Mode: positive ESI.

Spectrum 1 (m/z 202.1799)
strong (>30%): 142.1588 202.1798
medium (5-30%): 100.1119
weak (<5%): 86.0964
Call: Ion C11H24NO2+, likely [M+H]+ of C11H23NO2; structure open. Class: Carboxylic acids and derivatives. Confidence 0.98. Elutes at 103 s.
Peaks: m/z 202.1798 precursor | m/z 142.1588 C9H20N+ loss of C2H4O2 | m/z 100.1119 C6H14N+ | m/z 86.0964 C5H12N+

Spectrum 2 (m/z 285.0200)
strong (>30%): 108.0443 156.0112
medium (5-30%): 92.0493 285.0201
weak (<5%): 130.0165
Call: Sulfachloropyridazine, C10H9ClN4O2S, [M+H]+, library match (level 2). SMILES Nc1ccc(S(=O)(=O)Nc2ccc(Cl)nn2)cc1 Isomers are not excluded. (Benzenoids > Benzene and substituted derivatives). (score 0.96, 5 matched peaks). Elutes at 136 s.
Peaks: m/z 285.0201 precursor | m/z 156.0112 C6H6NO2S+ (piece *S(=O)(=O)c1ccc(N)cc1) | m/z 130.0165 C4H5ClN3+ (piece *Nc1ccc(Cl)nn1) | m/z 108.0443 C6H6NO+ | m/z 92.0493 C6H6N+ (piece *c1ccc(N)cc1)

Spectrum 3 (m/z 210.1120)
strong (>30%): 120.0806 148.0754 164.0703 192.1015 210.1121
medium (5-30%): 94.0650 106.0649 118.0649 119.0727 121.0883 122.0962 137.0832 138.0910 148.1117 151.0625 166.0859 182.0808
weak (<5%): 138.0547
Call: Ion C11H16NO3+, likely [M+H]+ of C11H15NO3; structure open. Class: Benzene and substituted derivatives. Confidence 0.97. Elutes at 174 s.
Peaks: m/z 210.1121 precursor | m/z 192.1015 C11H14NO2+ loss of H2O | m/z 182.0808 C9H12NO3+ loss of C2H4 | m/z 166.0859 C9H12NO2+ loss of C2H4O | m/z 164.0703 C9H10NO2+ loss of C2H6O | m/z 148.1117 C10H14N+ loss of CH2O3 | m/z 148.0754 C9H10NO+ loss of C2H6O2 | m/z 138.0910 C8H12NO+ loss of C3H4O2 | m/z 138.0547 C7H8NO2+ loss of C4H8O | m/z 137.0832 C8H11NO+• | m/z 122.0962 C8H12N+ loss of C3H4O3 | m/z 120.0806 C8H10N+ loss of C3H6O3 | m/z 119.0727 C8H9N+• | m/z 118.0649 C8H8N+ loss of C3H8O3 | m/z 106.0649 C7H8N+ | m/z 94.0650 C6H8N+

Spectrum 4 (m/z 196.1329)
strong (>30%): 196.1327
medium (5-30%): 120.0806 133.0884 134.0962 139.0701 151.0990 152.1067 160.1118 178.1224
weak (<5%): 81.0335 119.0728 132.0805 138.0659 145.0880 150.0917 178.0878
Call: C11H17NO2, seen as [M+H]+. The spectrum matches 2,2'-[(4-Methylphenyl)imino]diethanol, Cc1ccc(N(CCO)CCO)cc1 (MSI level 2). No standard was run, so an isomer is possible. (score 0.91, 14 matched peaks). Elutes at 107 s.
Peaks: m/z 196.1327 precursor | m/z 178.1224 C11H16NO+ loss of H2O | m/z 160.1118 C11H14N+ loss of 2 H2O | m/z 152.1067 C9H14NO+ loss of C2H4O | m/z 151.0990 C9H13NO+• | m/z 150.0917 C9H12NO+ loss of C2H6O | m/z 134.0962 C9H12N+ loss of C2H6O2 | m/z 132.0805 C9H10N+ loss of C2H8O2 | m/z 120.0806 C8H10N+ loss of C3H8O2

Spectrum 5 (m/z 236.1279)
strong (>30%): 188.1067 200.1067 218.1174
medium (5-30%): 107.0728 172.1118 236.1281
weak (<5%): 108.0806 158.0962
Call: Ion C13H18NO3+, likely [M+H]+ of C13H17NO3; structure open. Confidence 0.94. Elutes at 115 s.
Peaks: m/z 236.1281 precursor | m/z 218.1174 C13H16NO2+ loss of H2O | m/z 200.1067 C13H14NO+ loss of 2 H2O | m/z 188.1067 C12H14NO+ loss of CH4O2 | m/z 172.1118 C12H14N+ loss of CH2O2 + H2O | m/z 158.0962 C11H12N+ loss of C2H6O3 | m/z 108.0806 C7H10N+

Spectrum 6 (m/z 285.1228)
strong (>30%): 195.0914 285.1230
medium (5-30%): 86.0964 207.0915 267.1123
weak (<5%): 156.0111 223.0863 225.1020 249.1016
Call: Ion C16H17N2O3+, likely [M+H]+ of C16H16N2O3; structure open. Confidence 0.94. Elutes at 128 s.
Structure candidates for C16H16N2O3 [M+H]+, most likely first: 5-(9H-pyrido[3,4-b]indol-1-yl)pent-4-ene-1,2,3-triol, OCC(O)C(O)C=Cc1nccc2c1[nH]c1ccccc12, p=0.34 | 4-benzo[g]quinoxalin-3-ylbutane-1,2,3-triol, OCC(O)C(O)Cc1cnc2cc3ccccc3cc2n1, p=0.20 | other, p=0.46
Peaks: m/z 285.1230 precursor | m/z 267.1123 C16H15N2O2+ loss of H2O | m/z 249.1016 C16H13N2O+ loss of 2 H2O | m/z 225.1020 C14H13N2O+ loss of C2H4O2 | m/z 223.0863 C14H11N2O+ loss of C2H6O2 | m/z 207.0915 C14H11N2+ loss of C2H6O3 | m/z 195.0914 C13H11N2+ loss of C3H6O3

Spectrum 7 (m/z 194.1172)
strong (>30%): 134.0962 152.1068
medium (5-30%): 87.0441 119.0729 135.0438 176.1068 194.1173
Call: Ion C11H16NO2+, likely [M+H]+ of C11H15NO2; structure open. Confidence 0.96. Elutes at 154 s.
Peaks: m/z 194.1173 precursor | m/z 176.1068 C11H14NO+ loss of H2O | m/z 152.1068 C9H14NO+ loss of C2H2O | m/z 135.0438 C8H7O2+ loss of C3H9N | m/z 134.0962 C9H12N+ loss of C2H4O2 | m/z 87.0441 C4H7O2+

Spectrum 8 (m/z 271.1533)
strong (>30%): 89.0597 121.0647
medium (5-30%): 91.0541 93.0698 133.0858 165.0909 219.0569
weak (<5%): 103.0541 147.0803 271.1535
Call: Composition C14H23O5+; not identified further. Class: Phenol ethers. Confidence 1.00. Elutes at 175 s.
Peaks: m/z 271.1535 precursor | m/z 165.0909 C10H13O2+ | m/z 147.0803 C10H11O+ | m/z 133.0858 C6H13O3+ | m/z 121.0647 C8H9O+ | m/z 103.0541 C8H7+ | m/z 93.0698 C7H9+ | m/z 91.0541 C7H7+ | m/z 89.0597 C4H9O2+

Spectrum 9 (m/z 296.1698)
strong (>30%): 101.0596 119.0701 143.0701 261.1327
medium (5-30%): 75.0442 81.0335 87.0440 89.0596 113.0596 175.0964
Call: Ion C12H26NO7+, likely [M+NH4]+ of C12H22O7; structure open. Confidence 0.99. Elutes at 110 s.
Peaks: m/z 261.1327 C12H21O6+ loss of H2O + NH3 | m/z 175.0964 C8H15O4+ | m/z 143.0701 C7H11O3+ | m/z 119.0701 C5H11O3+ | m/z 113.0596 C6H9O2+ | m/z 101.0596 C5H9O2+ | m/z 89.0596 C4H9O2+ | m/z 87.0440 C4H7O2+ | m/z 81.0335 C5H5O+ | m/z 75.0442 C3H7O2+

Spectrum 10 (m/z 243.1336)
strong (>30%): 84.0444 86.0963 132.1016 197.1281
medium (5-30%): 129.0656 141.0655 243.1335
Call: Composition C11H19N2O4+; not identified further. Class: Carboxylic acids and derivatives. Confidence 1.00. Elutes at 109 s.
Peaks: m/z 243.1335 precursor | m/z 197.1281 C10H17N2O2+ loss of CH2O2 | m/z 141.0655 C6H9N2O2+ | m/z 132.1016 C6H14NO2+ | m/z 129.0656 C5H9N2O2+ | m/z 86.0963 C5H12N+ | m/z 84.0444 C4H6NO+

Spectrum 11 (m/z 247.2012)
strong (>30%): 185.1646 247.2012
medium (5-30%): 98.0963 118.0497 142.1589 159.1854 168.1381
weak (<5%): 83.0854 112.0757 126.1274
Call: Ion C12H27N2O3+, likely [M+H]+ of C12H26N2O3; structure open. Class: Carboxylic acids and derivatives. Confidence 0.86. Elutes at 107 s.
Structure candidates for C12H26N2O3 [M+H]+, most likely first: NCCCCCCCCCNC(=O)OCCO (in silico), p=0.13 | other, p=0.87
Peaks: m/z 247.2012 precursor | m/z 185.1646 C10H21N2O+ loss of C2H6O2 | m/z 168.1381 C10H18NO+ loss of C2H9NO2 | m/z 159.1854 C9H23N2+ loss of C3H4O3 | m/z 142.1589 C9H20N+ | m/z 126.1274 C8H16N+ | m/z 118.0497 C4H8NO3+ | m/z 112.0757 C6H10NO+ | m/z 98.0963 C6H12N+ | m/z 83.0854 C6H11+

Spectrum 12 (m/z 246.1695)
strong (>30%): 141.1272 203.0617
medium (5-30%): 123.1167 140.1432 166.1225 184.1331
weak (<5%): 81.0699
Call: Composition C12H24NO4+; not identified further. Confidence 1.00. Elutes at 173 s.
Peaks: m/z 184.1331 C10H18NO2+ loss of C2H6O2 | m/z 166.1225 C10H16NO+ loss of C2H8O3 | m/z 141.1272 C9H17O+ | m/z 140.1432 C9H18N+ | m/z 123.1167 C9H15+ | m/z 81.0699 C6H9+

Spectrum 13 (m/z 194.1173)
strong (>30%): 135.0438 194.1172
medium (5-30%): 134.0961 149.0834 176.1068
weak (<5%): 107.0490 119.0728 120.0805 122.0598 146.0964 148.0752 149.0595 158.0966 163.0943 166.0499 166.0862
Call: Ion C11H16NO2+, likely [M+H]+ of C11H15NO2; structure open. Confidence 0.95. Elutes at 180 s.
Structure candidates for C11H15NO2 [M+H]+, most likely first: 1-[4-(3-hydroxypropylamino)phenyl]ethanone, CC(=O)c1ccc(NCCCO)cc1, p=0.06 | 4-[ethyl(2-hydroxyethyl)amino]benzaldehyde, CCN(CCO)c1ccc(C=O)cc1, p=0.04 | other, p=0.90
Peaks: m/z 194.1172 precursor | m/z 176.1068 C11H14NO+ loss of H2O | m/z 166.0862 C9H12NO2+ loss of C2H4 | m/z 158.0966 C11H12N+ loss of 2 H2O | m/z 149.0834 C9H11NO+• | m/z 149.0595 C9H9O2+ loss of C2H7N | m/z 148.0752 C9H10NO+ loss of C2H6O | m/z 146.0964 C10H12N+ loss of CH4O2 | m/z 135.0438 C8H7O2+ loss of C3H9N | m/z 134.0961 C9H12N+ loss of C2H4O2 | m/z 122.0598 C7H8NO+ loss of C4H8O | m/z 120.0805 C8H10N+ loss of C3H6O2 | m/z 107.0490 C7H7O+ loss of C4H9NO

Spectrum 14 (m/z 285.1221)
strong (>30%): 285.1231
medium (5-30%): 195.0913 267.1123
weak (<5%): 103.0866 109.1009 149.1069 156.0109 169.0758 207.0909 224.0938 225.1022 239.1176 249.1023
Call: Ion C16H17N2O3+, likely [M+H]+ of C16H16N2O3; structure open. Confidence 0.71. Elutes at 117 s.
Peaks: m/z 285.1231 precursor | m/z 267.1123 C16H15N2O2+ loss of H2O | m/z 249.1023 C16H13N2O+ loss of 2 H2O | m/z 239.1176 C15H15N2O+ loss of CH2O2 | m/z 225.1022 C14H13N2O+ loss of C2H4O2 | m/z 207.0909 C14H11N2+ loss of C2H6O3 | m/z 195.0913 C13H11N2+ loss of C3H6O3 | m/z 169.0758 C11H9N2+ | m/z 149.1069 C9H13N2+ | m/z 109.1009 C8H13+ | m/z 103.0866 C4H11N2O+

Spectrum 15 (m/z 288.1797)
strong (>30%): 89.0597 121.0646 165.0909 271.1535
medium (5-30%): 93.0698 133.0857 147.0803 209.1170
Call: Composition C14H26NO5+; not identified further. Class: Phenol ethers. Confidence 1.00. Elutes at 175 s.
Peaks: m/z 271.1535 C14H23O5+ loss of NH3 | m/z 209.1170 C12H17O3+ loss of C2H9NO2 | m/z 147.0803 C10H11O+ | m/z 133.0857 C6H13O3+ | m/z 121.0646 C8H9O+ | m/z 93.0698 C7H9+ | m/z 89.0597 C4H9O2+

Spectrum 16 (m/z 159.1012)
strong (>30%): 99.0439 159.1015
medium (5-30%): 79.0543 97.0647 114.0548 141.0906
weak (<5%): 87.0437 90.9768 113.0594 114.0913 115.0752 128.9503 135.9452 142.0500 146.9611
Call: Composition C8H15O3+; not identified further. Class: Organooxygen compounds. Confidence 1.00. Elutes at 160 s.
Peaks: m/z 159.1015 precursor | m/z 141.0906 C8H13O2+ loss of H2O | m/z 115.0752 C6H11O2+ loss of C2H4O | m/z 113.0594 C6H9O2+ loss of C2H6O | m/z 99.0439 C5H7O2+ loss of C3H8O | m/z 97.0647 C6H9O+ loss of C2H6O2 | m/z 87.0437 C4H7O2+ loss of C4H8O | m/z 79.0543 C6H7+ loss of C2H8O3

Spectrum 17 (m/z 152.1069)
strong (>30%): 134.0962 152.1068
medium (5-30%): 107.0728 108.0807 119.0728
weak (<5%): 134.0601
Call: Composition C9H14NO+; not identified further. Confidence 1.00. Elutes at 100 s.
Peaks: m/z 152.1068 precursor | m/z 134.0962 C9H12N+ loss of H2O | m/z 119.0728 C8H9N+• | m/z 108.0807 C7H10N+ loss of C2H4O | m/z 107.0728 C7H9N+•

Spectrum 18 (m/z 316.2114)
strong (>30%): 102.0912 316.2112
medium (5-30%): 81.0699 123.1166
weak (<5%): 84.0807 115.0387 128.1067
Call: Ion C16H30NO5+, likely [M+H]+ of C16H29NO5; structure open. Class: Fatty Acyls. Confidence 0.91. Elutes at 100 s.
Structure candidates for C16H29NO5 [M+H]+, most likely first: COC(=O)CCC(=O)OCCN1C(C)(C)CC(O)CC1(C)C, p=0.11 | CC1(C)CC(OC(=O)CCCC(=O)O)CC(C)(C)N1CCO (in silico), p=0.03 | COC(=O)CCC(=O)OC1CC(C)(C)N(CCO)C(C)(C)C1 (in silico), p=0.03 | other, p=0.83
Peaks: m/z 316.2112 precursor | m/z 128.1067 C7H14NO+ | m/z 123.1166 C9H15+ | m/z 115.0387 C5H7O3+ | m/z 102.0912 C5H12NO+ | m/z 84.0807 C5H10N+ | m/z 81.0699 C6H9+

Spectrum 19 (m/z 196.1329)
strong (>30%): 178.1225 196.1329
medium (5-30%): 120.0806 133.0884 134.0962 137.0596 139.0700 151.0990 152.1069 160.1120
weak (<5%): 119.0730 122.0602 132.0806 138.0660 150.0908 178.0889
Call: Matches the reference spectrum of 2,2'-[(4-Methylphenyl)imino]diethanol. Formula C11H17NO2, ion [M+H]+, structure N(CCO)(CCO)c1ccc(C)cc1. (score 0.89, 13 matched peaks). Elutes at 127 s.
Peaks: m/z 196.1329 precursor | m/z 178.1225 C11H16NO+ loss of H2O | m/z 160.1120 C11H14N+ loss of 2 H2O | m/z 152.1069 C9H14NO+ loss of C2H4O | m/z 151.0990 C9H13NO+• | m/z 150.0908 C9H12NO+ loss of C2H6O | m/z 134.0962 C9H12N+ loss of C2H6O2 | m/z 132.0806 C9H10N+ loss of C2H8O2 | m/z 120.0806 C8H10N+ loss of C3H8O2

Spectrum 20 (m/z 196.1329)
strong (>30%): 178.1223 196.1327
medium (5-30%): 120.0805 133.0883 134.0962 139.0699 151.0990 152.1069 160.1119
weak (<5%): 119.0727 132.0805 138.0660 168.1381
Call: [M+H]+, C11H17NO2, Cc1ccc(N(CCO)CCO)cc1, 2,2'-[(4-Methylphenyl)imino]diethanol [level 2]. Elutes at 112 s.
Peaks: m/z 196.1327 precursor | m/z 178.1223 C11H16NO+ loss of H2O | m/z 160.1119 C11H14N+ loss of 2 H2O | m/z 152.1069 C9H14NO+ loss of C2H4O | m/z 151.0990 C9H13NO+• | m/z 134.0962 C9H12N+ loss of C2H6O2 | m/z 132.0805 C9H10N+ loss of C2H8O2 | m/z 120.0805 C8H10N+ loss of C3H8O2

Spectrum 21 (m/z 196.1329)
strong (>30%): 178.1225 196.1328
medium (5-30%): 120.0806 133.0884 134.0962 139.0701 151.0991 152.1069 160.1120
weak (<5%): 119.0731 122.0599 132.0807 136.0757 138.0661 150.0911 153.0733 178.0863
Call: 2,2'-[(4-Methylphenyl)imino]diethanol, C11H17NO2, [M+H]+, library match (level 2). SMILES C(CO)N(CCO)c1ccc(C)cc1. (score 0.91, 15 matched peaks). Elutes at 143 s.
Peaks: m/z 196.1328 precursor | m/z 178.1225 C11H16NO+ loss of H2O | m/z 160.1120 C11H14N+ loss of 2 H2O | m/z 152.1069 C9H14NO+ loss of C2H4O | m/z 151.0991 C9H13NO+• | m/z 150.0911 C9H12NO+ loss of C2H6O | m/z 134.0962 C9H12N+ loss of C2H6O2 | m/z 132.0807 C9H10N+ loss of C2H8O2 | m/z 120.0806 C8H10N+ loss of C3H8O2

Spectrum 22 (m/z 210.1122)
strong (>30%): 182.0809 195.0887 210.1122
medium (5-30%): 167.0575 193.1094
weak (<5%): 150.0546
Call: Ion C11H16NO3+, likely [M+H]+ of C11H15NO3; structure open. Class: Benzene and substituted derivatives. Confidence 0.99. Elutes at 114 s.
Structure candidates for C11H15NO3 [M+H]+, most likely first: CCOC(=O)c1ccc(N(C)C)c(O)c1 (in silico), p=0.19 | other, p=0.81
Peaks: m/z 210.1122 precursor | m/z 195.0887 C10H13NO3+• | m/z 193.1094 C11H15NO2+• | m/z 182.0809 C9H12NO3+ loss of C2H4 | m/z 167.0575 C8H9NO3+• | m/z 150.0546 C8H8NO2+ loss of C3H8O

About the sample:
Organism or sample type: Homo sapiens
Acquired on: Q Exactive
Sample: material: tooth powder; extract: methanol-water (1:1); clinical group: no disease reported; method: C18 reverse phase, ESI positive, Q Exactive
Title: phase2 1000 teeth
